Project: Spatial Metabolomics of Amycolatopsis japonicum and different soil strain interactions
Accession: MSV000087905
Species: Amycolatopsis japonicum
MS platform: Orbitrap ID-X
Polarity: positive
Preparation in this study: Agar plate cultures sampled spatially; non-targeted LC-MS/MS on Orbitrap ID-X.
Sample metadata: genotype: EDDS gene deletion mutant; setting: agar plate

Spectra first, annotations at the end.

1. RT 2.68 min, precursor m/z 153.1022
strong (>30%): 109.0758 [C6H9N2+] 135.0916 [C8H11N2+]
medium (5-30%): 55.9342 70.9415 80.0492 [C5H6N+] 88.9521 96.0680 107.0602 [C6H7N2+] 111.9681 125.0708 [C6H9N2O+] 153.1022 [precursor]
weak (<5%): 56.0494 65.0384 66.0336 68.0493 82.0649 [C5H8N+] 94.0650 108.0678 108.0806 111.0552 120.0679 122.0840
2. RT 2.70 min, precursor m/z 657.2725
strong (>30%): 185.0922 [C8H13N2O3+] 332.1457 [C13H22N3O7+]
medium (5-30%): 157.0968 [C7H13N2O2+] 229.0808 [C9H13N2O5+] 235.0916 [C8H15N2O6+] 314.1350 [C13H20N3O6+]
3. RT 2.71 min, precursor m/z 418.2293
strong (>30%): 70.0649 [C4H8N+] 86.0961 [C5H12N+] 114.0548 [C5H8NO2+] 115.0864 [C5H11N2O+] 132.1017 [C6H14NO2+] 159.0763 [C6H11N2O3+] 198.1124 [C10H16NO3+] 224.1034 [C10H14N3O3+] 270.1089 [C11H16N3O5+]
medium (5-30%): 84.0442 [C4H6NO+] 86.0598 [C4H8NO+] 113.0707 [C5H9N2O+] 142.0499 [C6H8NO3+] 152.1069 [C9H14NO+] 170.1185 197.1278 [C10H17N2O2+] 226.1190 [C10H16N3O3+] 244.1296 [C10H18N3O4+] 287.1364 339.2019 [C16H27N4O4+] 383.1928 [C17H27N4O6+] 418.2320 [precursor]
4. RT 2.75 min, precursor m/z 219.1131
strong (>30%): 133.0760 [C8H9N2+] 219.1130 [precursor]
medium (5-30%): 72.0806 [C4H10N+] 74.0596 [C3H8NO+] 87.0438 [C4H7O2+] 145.0750 [C9H9N2+] 203.1442
weak (<5%): 55.0178 55.9454 59.9823 63.9424 70.9453 73.0833 168.0389 203.0073
5. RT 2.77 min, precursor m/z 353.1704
strong (>30%): 201.1021 [C12H13N2O+] 219.1133 [C12H15N2O2+] 353.1719 [precursor]
medium (5-30%): 69.0334 [C4H5O+] 70.0648 [C4H8N+] 84.0442 [C4H6NO+] 159.0920 [C10H11N2+] 177.0654 [C9H9N2O2+] 223.0713 [C10H11N2O4+] 335.1617
weak (<5%): 91.9125 165.1009 259.1738

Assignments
1 (153.1022): Ion formula C8H13N2O+; adduct and structure open. Likely class: Diazines.
2 (657.2725): Ion formula C27H41N6O13+; adduct and structure open. Likely class: Peptidomimetics.
3 (418.2293): C17H32N5O7+; most likely C17H31N5O7 as [M+H]+. No structure assigned. Likely class: Carboxylic acids and derivatives.
4 (219.1131): Ion formula C12H15N2O2+; adduct and structure open.
5 (353.1704): C17H25N2O6+; most likely C17H24N2O6 as [M+H]+. No structure assigned.
